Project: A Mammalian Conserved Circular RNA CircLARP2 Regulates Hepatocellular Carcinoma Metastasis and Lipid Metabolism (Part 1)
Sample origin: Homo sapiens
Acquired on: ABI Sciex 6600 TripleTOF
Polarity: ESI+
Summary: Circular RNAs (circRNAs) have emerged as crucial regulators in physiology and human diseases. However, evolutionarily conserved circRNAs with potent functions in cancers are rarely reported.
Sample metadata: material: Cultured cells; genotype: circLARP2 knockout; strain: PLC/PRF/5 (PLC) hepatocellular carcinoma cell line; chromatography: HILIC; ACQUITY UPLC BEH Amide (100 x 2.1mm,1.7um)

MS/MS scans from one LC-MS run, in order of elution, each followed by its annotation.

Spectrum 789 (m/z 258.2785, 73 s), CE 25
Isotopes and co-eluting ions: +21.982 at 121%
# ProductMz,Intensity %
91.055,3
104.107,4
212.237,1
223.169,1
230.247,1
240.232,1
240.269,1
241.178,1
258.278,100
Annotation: Ion formula C16H36NO+; adduct and structure open.
Peak assignments: 258.278 precursor; 240.269 C16H34N+ (H2O lost); 230.247 C14H32NO+ (C2H4 lost); 212.237 C14H30N+ (C2H6O lost); 104.107 C5H14NO+ (C11H22 lost)

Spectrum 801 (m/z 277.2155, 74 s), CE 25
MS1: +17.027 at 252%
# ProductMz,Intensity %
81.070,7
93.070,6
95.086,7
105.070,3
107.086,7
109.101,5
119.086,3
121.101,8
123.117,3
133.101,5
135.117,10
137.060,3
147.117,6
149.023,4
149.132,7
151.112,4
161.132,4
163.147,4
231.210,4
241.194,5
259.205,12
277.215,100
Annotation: Ion formula C18H29O2+; adduct and structure open. Possibly formed in the source.
Peak assignments: 277.215 precursor; 259.205 C18H27O+ (H2O lost); 231.210 C17H27+ (CH2O2 lost); 163.147 C12H19+ (C6H10O2 lost); 161.132 C12H17+ (C6H12O2 lost); 151.112 C10H15O+ (C8H14O lost); 149.132 C11H17+ (C7H12O2 lost); 147.117 C11H15+ (C7H14O2 lost); 137.060 C8H9O2+ (C10H20 lost); 135.117 C10H15+ (C8H14O2 lost); 133.101 C10H13+ (C8H16O2 lost); 123.117 C9H15+ (C9H14O2 lost); 121.101 C9H13+ (C9H16O2 lost); 119.086 C9H11+ (C9H18O2 lost); 109.101 C8H13+ (C10H16O2 lost); 107.086 C8H11+ (C10H18O2 lost); 105.070 C8H9+ (C10H20O2 lost); 95.086 C7H11+ (C11H18O2 lost); 93.070 C7H9+ (C11H20O2 lost); 81.070 C6H9+ (C12H20O2 lost)

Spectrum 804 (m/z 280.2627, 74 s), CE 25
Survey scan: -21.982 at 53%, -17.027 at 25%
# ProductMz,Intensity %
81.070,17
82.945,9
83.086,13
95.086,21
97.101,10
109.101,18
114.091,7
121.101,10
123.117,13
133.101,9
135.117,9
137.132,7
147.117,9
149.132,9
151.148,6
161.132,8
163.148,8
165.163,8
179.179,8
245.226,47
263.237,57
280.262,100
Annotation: Ion formula C18H34NO+; adduct and structure open.
Peak assignments: 280.262 precursor; 263.237 C18H31O+ (NH3 lost); 245.226 C18H29+ (H2O + NH3 lost); 179.179 C13H23+ (C5H11NO lost); 165.163 C12H21+ (C6H13NO lost); 163.148 C12H19+ (C6H15NO lost); 151.148 C11H19+ (C7H15NO lost); 149.132 C11H17+ (C7H17NO lost); 147.117 C11H15+ (C7H19NO lost); 137.132 C10H17+ (C8H17NO lost); 135.117 C10H15+ (C8H19NO lost); 133.101 C10H13+ (C8H21NO lost); 123.117 C9H15+ (C9H19NO lost); 121.101 C9H13+ (C9H21NO lost); 114.091 C6H12NO+ (C12H22 lost); 109.101 C8H13+ (C10H21NO lost); 97.101 C7H13+ (C11H21NO lost); 95.086 C7H11+ (C11H23NO lost); 83.086 C6H11+ (C12H23NO lost); 81.070 C6H9+ (C12H25NO lost)

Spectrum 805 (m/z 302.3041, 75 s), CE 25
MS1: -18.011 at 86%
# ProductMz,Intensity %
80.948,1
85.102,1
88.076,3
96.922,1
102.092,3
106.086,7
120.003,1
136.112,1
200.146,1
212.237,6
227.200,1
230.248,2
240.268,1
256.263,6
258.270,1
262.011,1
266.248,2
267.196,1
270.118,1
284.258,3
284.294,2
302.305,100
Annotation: Ion formula C18H40NO2+; adduct and structure open.
Possible structures (probability): stearic acid, CCCCCCCCCCCCCCCCCC(=O)O as [M+NH4]+ (0.27); 2,2'-(Tetradecylimino)diethanol, CCCCCCCCCCCCCCN(CCO)CCO as [M+H]+ (0.07); other (0.66)
Peak assignments: 302.305 precursor; 284.294 C18H38NO+ (H2O lost); 256.263 C16H34NO+ (C2H6O lost); 240.268 C16H34N+ (C2H6O2 lost); 230.248 C14H32NO+ (C4H8O lost); 212.237 C14H30N+ (C4H10O2 lost); 106.086 C4H12NO2+ (C14H28 lost); 102.092 C5H12NO+; 88.076 C4H10NO+; 85.102 C6H13+

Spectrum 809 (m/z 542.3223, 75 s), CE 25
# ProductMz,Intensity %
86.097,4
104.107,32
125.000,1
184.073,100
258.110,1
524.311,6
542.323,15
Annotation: Lipid: LPC 20:5 (C28H48NO7P, [M+H]+). Double-bond position and branching are not determined.
Peak assignments: 542.323 precursor; 184.073 C5H15NO4P+; 104.107 C5H14NO+

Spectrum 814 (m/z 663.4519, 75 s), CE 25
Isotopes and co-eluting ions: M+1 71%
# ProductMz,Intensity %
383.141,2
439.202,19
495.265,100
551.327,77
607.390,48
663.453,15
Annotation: Tris(2,4-di-tert-butylphenyl)phosphate, C42H63O4P, [M+H]+, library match (level 2). SMILES c1(C(C)(C)C)cc(C(C)(C)C)ccc1OP(=O)(Oc1ccc(C(C)(C)C)cc1C(C)(C)C)Oc1ccc(C(C)(C)C)cc1C(C)(C)C. Class: Organic acids and derivatives > Organic phosphoric acids and derivatives.
Peak assignments: 663.453 precursor; 607.390 C38H56O4P+ (C4H8 lost); 551.327 C34H48O4P+ (C8H16 lost); 495.265 C30H40O4P+ (C12H24 lost); 383.141 C22H24O4P+

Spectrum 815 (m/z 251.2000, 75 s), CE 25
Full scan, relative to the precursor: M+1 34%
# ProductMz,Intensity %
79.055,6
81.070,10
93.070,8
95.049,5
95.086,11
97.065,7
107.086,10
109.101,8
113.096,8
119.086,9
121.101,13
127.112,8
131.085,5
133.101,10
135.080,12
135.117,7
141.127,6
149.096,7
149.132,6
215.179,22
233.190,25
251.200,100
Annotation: Ion formula C16H27O2+; adduct and structure open.
Peak assignments: 251.200 precursor; 233.190 C16H25O+ (H2O lost); 215.179 C16H23+ (2 H2O lost); 149.132 C11H17+ (C5H10O2 lost); 149.096 C10H13O+ (C6H14O lost); 141.127 C9H17O+ (C7H10O lost); 135.117 C10H15+ (C6H12O2 lost); 135.080 C9H11O+ (C7H16O lost); 133.101 C10H13+ (C6H14O2 lost); 131.085 C10H11+ (C6H16O2 lost); 127.112 C8H15O+ (C8H12O lost); 121.101 C9H13+ (C7H14O2 lost); 119.086 C9H11+ (C7H16O2 lost); 113.096 C7H13O+ (C9H14O lost); 109.101 C8H13+ (C8H14O2 lost); 107.086 C8H11+ (C8H16O2 lost); 97.065 C6H9O+ (C10H18O lost); 95.086 C7H11+ (C9H16O2 lost); 95.049 C6H7O+ (C10H20O lost); 93.070 C7H9+ (C9H18O2 lost); 81.070 C6H9+ (C10H18O2 lost); 79.055 C6H7+ (C10H20O2 lost)

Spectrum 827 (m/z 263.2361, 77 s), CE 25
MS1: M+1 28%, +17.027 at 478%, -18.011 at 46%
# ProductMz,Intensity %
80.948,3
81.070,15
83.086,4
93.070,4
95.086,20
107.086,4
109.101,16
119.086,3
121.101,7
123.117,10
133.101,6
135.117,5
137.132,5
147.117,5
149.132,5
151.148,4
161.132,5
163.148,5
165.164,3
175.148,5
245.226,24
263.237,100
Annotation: Ion formula C18H31O+; adduct and structure open. Class: Fatty Acyls.
Peak assignments: 263.237 precursor; 245.226 C18H29+ (H2O lost); 175.148 C13H19+ (C5H12O lost); 165.164 C12H21+ (C6H10O lost); 163.148 C12H19+ (C6H12O lost); 161.132 C12H17+ (C6H14O lost); 151.148 C11H19+ (C7H12O lost); 149.132 C11H17+ (C7H14O lost); 147.117 C11H15+ (C7H16O lost); 137.132 C10H17+ (C8H14O lost); 135.117 C10H15+ (C8H16O lost); 133.101 C10H13+ (C8H18O lost); 123.117 C9H15+ (C9H16O lost); 121.101 C9H13+ (C9H18O lost); 119.086 C9H11+ (C9H20O lost); 109.101 C8H13+ (C10H18O lost); 107.086 C8H11+ (C10H20O lost); 95.086 C7H11+ (C11H20O lost); 93.070 C7H9+ (C11H22O lost); 83.086 C6H11+ (C12H20O lost); 81.070 C6H9+ (C12H22O lost)

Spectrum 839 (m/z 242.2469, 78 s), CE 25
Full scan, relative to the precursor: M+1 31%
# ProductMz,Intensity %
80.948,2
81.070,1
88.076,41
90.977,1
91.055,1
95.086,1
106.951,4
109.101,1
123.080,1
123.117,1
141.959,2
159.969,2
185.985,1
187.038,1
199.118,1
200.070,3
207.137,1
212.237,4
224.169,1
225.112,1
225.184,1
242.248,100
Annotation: Ion formula C15H32NO+; adduct and structure open.
Peak assignments: 242.248 precursor; 212.237 C14H30N+ (CH2O lost); 88.076 C4H10NO+ (C11H22 lost)

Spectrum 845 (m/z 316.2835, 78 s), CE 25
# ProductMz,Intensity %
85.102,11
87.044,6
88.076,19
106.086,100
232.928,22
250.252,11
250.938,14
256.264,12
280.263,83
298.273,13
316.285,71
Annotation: Ion formula C18H38NO3+; adduct and structure open.
Peak assignments: 316.285 precursor; 298.273 C18H36NO2+ (H2O lost); 280.263 C18H34NO+ (2 H2O lost); 256.264 C16H34NO+ (C2H4O2 lost); 250.252 C17H32N+ (CH6O3 lost); 106.086 C4H12NO2+; 88.076 C4H10NO+; 87.044 C4H7O2+; 85.102 C6H13+

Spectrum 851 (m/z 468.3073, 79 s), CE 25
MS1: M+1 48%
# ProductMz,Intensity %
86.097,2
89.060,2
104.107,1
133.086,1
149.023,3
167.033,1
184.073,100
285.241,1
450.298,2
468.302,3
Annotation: Ion formula C22H47NO7P+; adduct and structure open.
Peak assignments: 184.073 C5H15NO4P+

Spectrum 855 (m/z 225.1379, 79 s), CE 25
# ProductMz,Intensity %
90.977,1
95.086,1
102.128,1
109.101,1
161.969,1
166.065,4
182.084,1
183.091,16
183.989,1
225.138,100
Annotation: Best ion formula, uncertain: C15H17N2+.
Peak assignments: 225.138 precursor; 183.091 C12H11N2+ (C3H6 lost); 166.065 C12H8N+ (C3H9N lost); 95.086 C7H11+ (C8H6N2 lost)
